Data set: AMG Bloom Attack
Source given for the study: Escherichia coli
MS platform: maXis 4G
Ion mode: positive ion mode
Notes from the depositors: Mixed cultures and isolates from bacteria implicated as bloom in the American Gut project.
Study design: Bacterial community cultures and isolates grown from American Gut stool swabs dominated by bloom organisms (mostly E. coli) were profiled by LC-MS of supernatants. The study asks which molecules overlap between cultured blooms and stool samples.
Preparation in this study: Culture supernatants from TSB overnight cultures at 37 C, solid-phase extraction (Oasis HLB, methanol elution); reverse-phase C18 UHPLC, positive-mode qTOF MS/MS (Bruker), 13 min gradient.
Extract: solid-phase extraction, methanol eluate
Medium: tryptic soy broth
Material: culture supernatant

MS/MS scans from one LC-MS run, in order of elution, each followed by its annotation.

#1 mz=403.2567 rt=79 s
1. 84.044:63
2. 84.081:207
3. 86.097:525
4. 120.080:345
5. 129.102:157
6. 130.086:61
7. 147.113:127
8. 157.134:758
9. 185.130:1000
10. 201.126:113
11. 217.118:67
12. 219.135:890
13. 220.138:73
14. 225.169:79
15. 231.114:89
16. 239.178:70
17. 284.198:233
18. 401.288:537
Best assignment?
Likely formula C18H34N4O6 ([M+H]+, ion C18H35N4O6+). Likely class: Polypeptides. Estimated probability 0.95.
Fragment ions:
  m/z 284.198 C14H26N3O3+ loss of C4H9NO3
  m/z 225.169 C11H21N4O+ loss of C7H14O5
  m/z 219.135 C9H19N2O4+ loss of C9H16N2O2
  m/z 217.118 C9H17N2O4+ loss of C9H18N2O2
  m/z 185.130 C9H17N2O2+
  m/z 157.134 C8H17N2O+
  m/z 147.113 C6H15N2O2+
  m/z 130.086 C6H12NO2+
  m/z 129.102 C6H13N2O+
  m/z 120.080 C8H10N+
  m/z 86.097 C5H12N+
  m/z 84.081 C5H10N+
  m/z 84.044 C4H6NO+

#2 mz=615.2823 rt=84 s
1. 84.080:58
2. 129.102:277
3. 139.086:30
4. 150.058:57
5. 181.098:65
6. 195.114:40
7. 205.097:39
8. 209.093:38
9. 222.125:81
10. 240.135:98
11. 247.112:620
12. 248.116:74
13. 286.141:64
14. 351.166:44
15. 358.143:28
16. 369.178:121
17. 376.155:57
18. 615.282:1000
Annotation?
Likely formula C26H42N6O9S ([M+H]+, ion C26H43N6O9S+). Likely class: Polypeptides. Estimated probability 0.95.
Fragment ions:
  m/z 615.282 C26H43N6O9S+ precursor
  m/z 240.135 C11H18N3O3+
  m/z 209.093 C10H13N2O3+
  m/z 205.097 C11H13N2O2+
  m/z 195.114 C10H15N2O2+
  m/z 181.098 C9H13N2O2+
  m/z 150.058 C5H12NO2S+
  m/z 139.086 C7H11N2O+
  m/z 129.102 C6H13N2O+
  m/z 84.080 C5H10N+
Ranked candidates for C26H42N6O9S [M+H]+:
  CSCCC(NC(=O)C1CCCN1C(=O)C(CCC(=O)O)NC(=O)C(CCCCN)NC(=O)C1CCC(=O)N1)C(=O)O (in silico) (0.23)
  none of these (0.77)

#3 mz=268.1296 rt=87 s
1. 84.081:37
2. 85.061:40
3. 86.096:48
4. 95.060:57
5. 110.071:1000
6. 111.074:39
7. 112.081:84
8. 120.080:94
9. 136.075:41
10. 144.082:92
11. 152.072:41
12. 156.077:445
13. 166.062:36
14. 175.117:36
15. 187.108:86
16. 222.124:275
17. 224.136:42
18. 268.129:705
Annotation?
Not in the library, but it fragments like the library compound (CCCCC(=O)NC(Cc1c[nH]cn1)C(=O)O) offset by +27.9949 = +CO. Formula C12H17N3O4, [M+H]+. The scaffold is a hypothesis.
Fragment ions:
  m/z 268.129 C12H18N3O4+ precursor
  m/z 222.124 C11H16N3O2+ loss of CH2O2
  m/z 156.077 C6H10N3O2+ loss of C6H8O2
  m/z 136.075 C8H10NO+ loss of C4H8N2O3
  m/z 120.080 C8H10N+ loss of C4H8N2O4
  m/z 110.071 C5H8N3+ loss of C7H10O4
  m/z 95.060 C5H7N2+ loss of C7H11NO4
  m/z 86.096 C5H12N+ loss of C7H6N2O4
  m/z 84.081 C5H10N+ loss of C7H8N2O4

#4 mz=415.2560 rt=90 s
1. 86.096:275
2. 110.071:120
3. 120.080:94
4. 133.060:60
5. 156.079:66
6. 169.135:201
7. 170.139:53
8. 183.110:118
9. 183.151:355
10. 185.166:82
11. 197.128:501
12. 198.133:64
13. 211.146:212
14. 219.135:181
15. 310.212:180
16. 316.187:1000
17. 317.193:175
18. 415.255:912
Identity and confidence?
Likely formula C19H34N4O6 ([M+H]+, ion C19H35N4O6+). Likely class: Polypeptides. Estimated probability 0.92.
Fragment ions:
  m/z 415.255 C19H35N4O6+ precursor
  m/z 316.187 C14H26N3O5+ loss of C5H9NO
  m/z 310.212 C16H28N3O3+ loss of C3H7NO3
  m/z 219.135 C9H19N2O4+ loss of C10H16N2O2
  m/z 211.146 C11H19N2O2+
  m/z 197.128 C10H17N2O2+
  m/z 185.166 C10H21N2O+
  m/z 183.151 C10H19N2O+
  m/z 183.110 C4H15N4O4+
  m/z 156.079 C11H10N+
  m/z 133.060 C4H9N2O3+
  m/z 120.080 C8H10N+
  m/z 110.071 C5H8N3+
  m/z 86.096 C5H12N+
Ranked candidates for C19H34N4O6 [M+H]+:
  CC(C)CC(NC(=O)C1CCCN1C(=O)C(N)C(C)C)C(=O)NC(CO)C(=O)O (in silico) (0.07)
  CCC(C)C(NC(=O)C1CCCN1C(=O)C(N)C(C)C)C(=O)NC(CO)C(=O)O (in silico) (0.05)
  none of these (0.88)

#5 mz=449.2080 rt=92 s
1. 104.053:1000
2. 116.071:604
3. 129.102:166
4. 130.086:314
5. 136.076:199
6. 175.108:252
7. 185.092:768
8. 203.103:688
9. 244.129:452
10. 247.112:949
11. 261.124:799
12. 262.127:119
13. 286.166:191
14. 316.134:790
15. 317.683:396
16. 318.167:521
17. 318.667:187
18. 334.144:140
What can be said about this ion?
Likely formula C18H32N4O7S ([M+H]+, ion C18H33N4O7S+). Likely class: Carboxylic acids and derivatives. Estimated probability 0.92.
Fragment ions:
  m/z 334.144 C13H24N3O5S+ loss of C5H9NO2
  m/z 318.167 C13H24N3O6+ loss of C5H9NOS
  m/z 316.134 C13H22N3O4S+ loss of C5H11NO3
  m/z 286.166 C14H24NO5+ loss of C4H9N3O2S
  m/z 261.124 C11H21N2O3S+ loss of C7H12N2O4
  m/z 247.112 C10H19N2O3S+
  m/z 244.129 C10H18N3O4+
  m/z 203.103 C8H15N2O4+
  m/z 185.092 C8H13N2O3+
  m/z 175.108 C7H15N2O3+
  m/z 136.076 C8H10NO+
  m/z 130.086 C6H12NO2+
  m/z 129.102 C6H13N2O+
  m/z 116.071 C5H10NO2+
  m/z 104.053 C4H10NS+
Ranked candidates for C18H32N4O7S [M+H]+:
  CSCCC(NC(=O)C(NC(=O)C(N)C(C)O)C(C)O)C(=O)N1CCCC1C(=O)O (0.47)
  none of these (0.53)

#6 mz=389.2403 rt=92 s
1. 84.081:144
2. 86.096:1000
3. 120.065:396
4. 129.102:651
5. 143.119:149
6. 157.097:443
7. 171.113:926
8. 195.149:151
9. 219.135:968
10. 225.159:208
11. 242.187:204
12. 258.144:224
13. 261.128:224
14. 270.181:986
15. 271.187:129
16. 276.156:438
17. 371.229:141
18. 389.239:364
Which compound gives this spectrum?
Likely formula C17H32N4O6 ([M+H]+, ion C17H33N4O6+). Estimated probability 0.99.
Fragment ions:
  m/z 389.239 C17H33N4O6+ precursor
  m/z 371.229 C17H31N4O5+ loss of H2O
  m/z 276.156 C11H22N3O5+ loss of C6H11NO
  m/z 270.181 C13H24N3O3+ loss of C4H9NO3
  m/z 258.144 C11H20N3O4+ loss of C6H13NO2
  m/z 242.187 C12H24N3O2+ loss of C5H9NO4
  m/z 225.159 C12H21N2O2+ loss of C5H12N2O4
  m/z 219.135 C9H19N2O4+ loss of C8H14N2O2
  m/z 195.149 C11H19N2O+ loss of C6H14N2O5
  m/z 171.113 C8H15N2O2+
  m/z 157.097 C7H13N2O2+
  m/z 143.119 C7H15N2O+
  m/z 129.102 C6H13N2O+
  m/z 120.065 C4H10NO3+
  m/z 86.096 C5H12N+
  m/z 84.081 C5H10N+

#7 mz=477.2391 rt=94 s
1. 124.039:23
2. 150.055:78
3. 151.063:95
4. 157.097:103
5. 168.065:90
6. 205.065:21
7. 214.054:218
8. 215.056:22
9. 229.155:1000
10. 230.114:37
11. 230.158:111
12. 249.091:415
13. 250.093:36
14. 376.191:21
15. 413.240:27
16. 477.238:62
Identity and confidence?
The ion is C20H37N4O7S+. Estimated probability 0.95.
Fragment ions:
  m/z 477.238 C20H37N4O7S+ precursor
  m/z 229.155 C11H21N2O3+
  m/z 214.054 C9H12NO3S+
  m/z 168.065 C8H10NO3+
  m/z 157.097 C7H13N2O2+
  m/z 150.055 C8H8NO2+

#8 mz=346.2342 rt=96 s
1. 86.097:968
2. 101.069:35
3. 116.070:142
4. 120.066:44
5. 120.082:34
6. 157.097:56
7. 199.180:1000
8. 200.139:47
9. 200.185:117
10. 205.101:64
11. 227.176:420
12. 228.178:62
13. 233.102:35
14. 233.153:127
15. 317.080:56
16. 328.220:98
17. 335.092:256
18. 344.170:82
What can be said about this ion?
Likely formula C16H31N3O5 ([M+H]+, ion C16H32N3O5+). Likely class: Polypeptides. Estimated probability 0.97.
Fragment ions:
  m/z 328.220 C16H30N3O4+ loss of H2O
  m/z 233.153 C15H21O2+ loss of CH11N3O3
  m/z 227.176 C12H23N2O2+ loss of C4H9NO3
  m/z 200.139 C9H18N3O2+ loss of C7H14O3
  m/z 199.180 C11H23N2O+ loss of C5H9NO4
  m/z 157.097 C7H13N2O2+ loss of C9H19NO3
  m/z 120.066 C4H10NO3+
  m/z 116.070 C5H10NO2+
  m/z 86.097 C5H12N+

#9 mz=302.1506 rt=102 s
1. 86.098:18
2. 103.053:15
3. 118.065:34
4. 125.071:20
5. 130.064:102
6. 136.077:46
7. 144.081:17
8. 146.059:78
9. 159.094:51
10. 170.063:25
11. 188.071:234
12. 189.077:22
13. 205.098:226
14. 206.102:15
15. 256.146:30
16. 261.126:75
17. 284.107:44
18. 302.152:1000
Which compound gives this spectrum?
The ion is C16H20N3O3+. Likely class: Carboxylic acids and derivatives. Estimated probability 0.99.
Fragment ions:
  m/z 302.152 C16H20N3O3+ precursor
  m/z 256.146 C15H18N3O+ loss of CH2O2
  m/z 205.098 C11H13N2O2+ loss of C5H7NO
  m/z 188.071 C11H10NO2+ loss of C5H10N2O
  m/z 146.059 C9H8NO+ loss of C7H12N2O2
  m/z 144.081 C10H10N+ loss of C6H10N2O3
  m/z 130.064 C9H8N+ loss of C7H12N2O3
  m/z 125.071 C6H9N2O+ loss of C10H11NO2
  m/z 118.065 C8H8N+ loss of C8H12N2O3
  m/z 103.053 C8H7+ loss of C8H13N3O3
  m/z 86.098 C5H12N+

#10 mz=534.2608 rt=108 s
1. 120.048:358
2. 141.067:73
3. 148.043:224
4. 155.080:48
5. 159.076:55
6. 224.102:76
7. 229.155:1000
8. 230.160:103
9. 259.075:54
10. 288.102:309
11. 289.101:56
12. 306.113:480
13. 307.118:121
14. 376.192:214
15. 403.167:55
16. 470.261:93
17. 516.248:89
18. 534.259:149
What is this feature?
Likely formula C22H39N5O8S ([M+H]+, ion C22H40N5O8S+). Likely class: Polypeptides. Estimated probability 0.98.
Fragment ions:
  m/z 534.259 C22H40N5O8S+ precursor
  m/z 516.248 C22H38N5O7S+ loss of H2O
  m/z 306.113 C11H20N3O5S+
  m/z 229.155 C11H21N2O3+
  m/z 224.102 C10H14N3O3+
  m/z 159.076 C6H11N2O3+
  m/z 148.043 C5H10NO2S+
  m/z 141.067 C6H9N2O2+
  m/z 120.048 C4H10NOS+

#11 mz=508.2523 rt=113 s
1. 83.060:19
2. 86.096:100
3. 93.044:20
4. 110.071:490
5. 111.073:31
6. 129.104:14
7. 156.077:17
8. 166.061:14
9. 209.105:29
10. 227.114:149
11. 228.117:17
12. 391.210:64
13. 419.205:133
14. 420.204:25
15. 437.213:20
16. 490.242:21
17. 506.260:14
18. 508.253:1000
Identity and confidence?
Likely formula C22H33N7O7 ([M+H]+, ion C22H34N7O7+). Estimated probability 0.93.
Fragment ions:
  m/z 508.253 C22H34N7O7+ precursor
  m/z 490.242 C22H32N7O6+ loss of H2O
  m/z 437.213 C19H29N6O6+ loss of C3H5NO
  m/z 419.205 C19H27N6O5+ loss of C3H7NO2
  m/z 391.210 C18H27N6O4+ loss of C4H7NO3
  m/z 110.071 C5H8N3+
  m/z 93.044 C5H5N2+
  m/z 86.096 C5H12N+
Ranked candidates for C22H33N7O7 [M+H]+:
  CCC(C)C(NC(=O)CNC(=O)C1CCC(=O)N1)C(=O)NC(Cc1cnc[nH]1)C(=O)NC(C)C(=O)O (in silico) (0.21)
  none of these (0.79)

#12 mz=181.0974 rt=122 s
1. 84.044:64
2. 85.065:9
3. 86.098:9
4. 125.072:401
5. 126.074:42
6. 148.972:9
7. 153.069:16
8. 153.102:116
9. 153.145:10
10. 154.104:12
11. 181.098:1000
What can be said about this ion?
The ion is C9H13N2O2+. May be an in-source fragment. Estimated probability 1.00.
Fragment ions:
  m/z 181.098 C9H13N2O2+ precursor
  m/z 153.102 C8H13N2O+ loss of CO
  m/z 125.072 C6H9N2O+ loss of C3H4O
  m/z 84.044 C4H6NO+ loss of C5H7NO

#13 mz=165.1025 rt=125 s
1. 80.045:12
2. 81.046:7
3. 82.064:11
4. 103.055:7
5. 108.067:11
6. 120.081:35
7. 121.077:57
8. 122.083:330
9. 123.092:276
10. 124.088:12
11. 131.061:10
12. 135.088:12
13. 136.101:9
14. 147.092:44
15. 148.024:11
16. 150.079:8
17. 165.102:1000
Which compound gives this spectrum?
Likely formula C9H12N2O ([M+H]+, ion C9H13N2O+). Likely class: Diazines. Estimated probability 0.98.
Fragment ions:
  m/z 165.102 C9H13N2O+ precursor
  m/z 147.092 C9H11N2+ loss of H2O
  m/z 123.092 C7H11N2+ loss of C2H2O
  m/z 121.077 C7H9N2+ loss of C2H4O
  m/z 120.081 C8H10N+ loss of CH3NO

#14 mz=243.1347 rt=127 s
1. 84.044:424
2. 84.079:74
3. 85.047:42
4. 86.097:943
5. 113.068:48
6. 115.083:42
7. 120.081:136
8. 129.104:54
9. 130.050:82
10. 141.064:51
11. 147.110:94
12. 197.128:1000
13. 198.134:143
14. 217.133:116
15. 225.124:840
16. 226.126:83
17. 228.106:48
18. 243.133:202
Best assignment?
Likely formula C11H18N2O4 ([M+H]+, ion C11H19N2O4+). Likely class: Carboxylic acids and derivatives. Estimated probability 0.97.
Fragment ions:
  m/z 243.133 C11H19N2O4+ precursor
  m/z 225.124 C11H17N2O3+ loss of H2O
  m/z 197.128 C10H17N2O2+ loss of CH2O2
  m/z 130.050 C5H8NO3+ loss of C6H11NO
  m/z 129.104 C6H13N2O+ loss of C5H6O3
  m/z 120.081 C8H10N+ loss of C3H9NO4
  m/z 86.097 C5H12N+ loss of C6H7NO4
  m/z 84.079 C5H10N+ loss of C6H9NO4
  m/z 84.044 C4H6NO+ loss of C7H13NO3
Ranked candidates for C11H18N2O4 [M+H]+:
  CC(C)CC1NC(=O)C(CCC(=O)O)NC1=O (0.38)
  Pyroglutamylleucine, CC(C)CC(NC(=O)C1CCC(=O)N1)C(=O)O (0.06)
  3-(5-butan-2-yl-3,6-dioxopiperazin-2-yl)propanoic acid, CCC(C)C1NC(=O)C(CCC(=O)O)NC1=O (0.06)
  none of these (0.50)

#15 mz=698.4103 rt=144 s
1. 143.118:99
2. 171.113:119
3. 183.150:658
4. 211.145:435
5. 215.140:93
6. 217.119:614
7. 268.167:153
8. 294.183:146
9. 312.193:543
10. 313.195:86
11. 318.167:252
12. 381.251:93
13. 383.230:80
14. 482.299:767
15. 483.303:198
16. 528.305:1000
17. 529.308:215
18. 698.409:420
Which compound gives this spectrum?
Likely formula C32H55N7O10 ([M+H]+, ion C32H56N7O10+). Likely class: Polypeptides. Estimated probability 0.98.
Fragment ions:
  m/z 215.140 C10H19N2O3+
  m/z 211.145 C11H19N2O2+
  m/z 183.150 C10H19N2O+
  m/z 171.113 C8H15N2O2+
  m/z 143.118 C7H15N2O+

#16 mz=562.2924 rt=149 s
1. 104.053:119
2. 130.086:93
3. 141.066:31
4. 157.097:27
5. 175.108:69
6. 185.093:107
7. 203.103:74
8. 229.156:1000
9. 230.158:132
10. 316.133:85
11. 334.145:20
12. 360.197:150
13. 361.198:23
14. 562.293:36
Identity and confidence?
Likely formula C24H43N5O8S ([M+H]+, ion C24H44N5O8S+). Estimated probability 0.91.
Fragment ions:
  m/z 562.293 C24H44N5O8S+ precursor
  m/z 316.133 C13H22N3O4S+
  m/z 229.156 C11H21N2O3+
  m/z 203.103 C8H15N2O4+
  m/z 185.093 C8H13N2O3+
  m/z 175.108 C7H15N2O3+
  m/z 130.086 C6H12NO2+
  m/z 104.053 C4H10NS+

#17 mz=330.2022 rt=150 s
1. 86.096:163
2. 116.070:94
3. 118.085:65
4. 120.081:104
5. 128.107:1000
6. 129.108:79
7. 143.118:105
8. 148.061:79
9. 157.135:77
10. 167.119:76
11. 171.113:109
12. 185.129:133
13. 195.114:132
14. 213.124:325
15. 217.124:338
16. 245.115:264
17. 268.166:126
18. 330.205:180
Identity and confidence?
Likely formula C15H27N3O5 ([M+H]+, ion C15H28N3O5+). Estimated probability 0.95.
Fragment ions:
  m/z 330.205 C15H28N3O5+ precursor
  m/z 268.166 C13H22N3O3+ loss of C2H6O2
  m/z 245.115 C10H17N2O5+ loss of C5H11N
  m/z 217.124 C14H17O2+ loss of CH11N3O3
  m/z 213.124 C10H17N2O3+ loss of C5H11NO2
  m/z 195.114 C10H15N2O2+ loss of C5H13NO3
  m/z 185.129 C9H17N2O2+ loss of C6H11NO3
  m/z 171.113 C8H15N2O2+ loss of C7H13NO3
  m/z 167.119 C9H15N2O+ loss of C6H13NO4
  m/z 157.135 C8H17N2O+ loss of C7H11NO4
  m/z 148.061 C5H10NO4+ loss of C10H18N2O
  m/z 143.118 C7H15N2O+ loss of C8H13NO4
  m/z 128.107 C7H14NO+
  m/z 120.081 C8H10N+
  m/z 118.085 C5H12NO2+
  m/z 116.070 C5H10NO2+
  m/z 86.096 C5H12N+

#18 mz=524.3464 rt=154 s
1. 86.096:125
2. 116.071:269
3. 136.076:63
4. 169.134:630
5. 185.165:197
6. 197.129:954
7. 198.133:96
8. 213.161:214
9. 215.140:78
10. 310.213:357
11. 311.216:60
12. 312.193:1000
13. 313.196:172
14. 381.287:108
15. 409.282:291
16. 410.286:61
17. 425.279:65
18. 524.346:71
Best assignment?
Likely formula C26H45N5O6 ([M+H]+, ion C26H46N5O6+). Likely class: Polypeptides. Estimated probability 0.97.
Fragment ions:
  m/z 524.346 C26H46N5O6+ precursor
  m/z 409.282 C21H37N4O4+ loss of C5H9NO2
  m/z 312.193 C15H26N3O4+
  m/z 310.213 C16H28N3O3+
  m/z 215.140 C10H19N2O3+
  m/z 213.161 C11H21N2O2+
  m/z 197.129 C10H17N2O2+
  m/z 185.165 C10H21N2O+
  m/z 169.134 C9H17N2O+
  m/z 136.076 C8H10NO+
  m/z 116.071 C5H10NO2+
  m/z 86.096 C5H12N+
Ranked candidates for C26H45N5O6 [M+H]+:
  CC(C)CC(NC(=O)C(N)C(C)C)C(=O)N1CCCC1C(=O)NC(C(=O)N1CCCC1C(=O)O)C(C)C (0.45)
  CCC(C)C(NC(=O)C(N)C(C)C)C(=O)N1CCCC1C(=O)NC(C(=O)N1CCCC1C(=O)O)C(C)C (in silico) (0.05)
  none of these (0.50)

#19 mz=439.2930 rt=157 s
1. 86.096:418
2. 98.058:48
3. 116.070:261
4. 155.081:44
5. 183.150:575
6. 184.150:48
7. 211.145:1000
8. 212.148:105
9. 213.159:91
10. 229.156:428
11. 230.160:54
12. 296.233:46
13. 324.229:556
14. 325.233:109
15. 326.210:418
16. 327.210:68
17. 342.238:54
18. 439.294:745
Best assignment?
Likely formula C22H38N4O5 ([M+H]+, ion C22H39N4O5+). Estimated probability 0.97.
Fragment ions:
  m/z 439.294 C22H39N4O5+ precursor
  m/z 342.238 C17H32N3O4+ loss of C5H7NO
  m/z 327.210 C20H27N2O2+ loss of C2H12N2O3
  m/z 324.229 C17H30N3O3+ loss of C5H9NO2
  m/z 296.233 C16H30N3O2+ loss of C6H9NO3
  m/z 229.156 C11H21N2O3+
  m/z 213.159 C11H21N2O2+
  m/z 211.145 C11H19N2O2+
  m/z 183.150 C10H19N2O+
  m/z 155.081 C7H11N2O2+
  m/z 116.070 C5H10NO2+
  m/z 86.096 C5H12N+
Ranked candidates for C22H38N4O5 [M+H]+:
  CC(C)CC(N)C(=O)N1CCCC1C(=O)NC(CC(C)C)C(=O)N1CCCC1C(=O)O (in silico) (0.07)
  CCC(C)C(N)C(=O)N1CCCC1C(=O)NC(CC(C)C)C(=O)N1CCCC1C(=O)O (in silico) (0.04)
  CCC(C)C(NC(=O)C1CCCN1C(=O)C(N)CC(C)C)C(=O)N1CCCC1C(=O)O (in silico) (0.03)
  none of these (0.86)

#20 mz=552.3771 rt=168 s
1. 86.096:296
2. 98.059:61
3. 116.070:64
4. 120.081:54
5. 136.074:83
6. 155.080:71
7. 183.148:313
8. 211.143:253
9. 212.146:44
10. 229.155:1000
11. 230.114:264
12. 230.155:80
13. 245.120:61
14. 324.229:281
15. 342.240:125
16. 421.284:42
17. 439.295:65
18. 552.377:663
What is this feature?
Likely formula C28H49N5O6 ([M+H]+, ion C28H50N5O6+). Estimated probability 0.92.
Fragment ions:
  m/z 552.377 C28H50N5O6+ precursor
  m/z 324.229 C17H30N3O3+
  m/z 230.114 C9H16N3O4+
  m/z 229.155 C11H21N2O3+
  m/z 211.143 C11H19N2O2+
  m/z 183.148 C10H19N2O+
  m/z 120.081 C8H10N+
  m/z 116.070 C5H10NO2+
  m/z 98.059 C5H8NO+
  m/z 86.096 C5H12N+
Ranked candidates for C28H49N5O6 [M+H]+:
  CCC(C)C(N)C(=O)N1CCCC1C(=O)NC(C(=O)N1CCCC1C(=O)NC(C(=O)O)C(C)CC)C(C)CC (in silico) (0.16)
  CC(C)CC(N)C(=O)N1CCCC1C(=O)NC(CC(C)C)C(=O)N1CCCC1C(=O)NC(CC(C)C)C(=O)O (0.07)
  none of these (0.77)
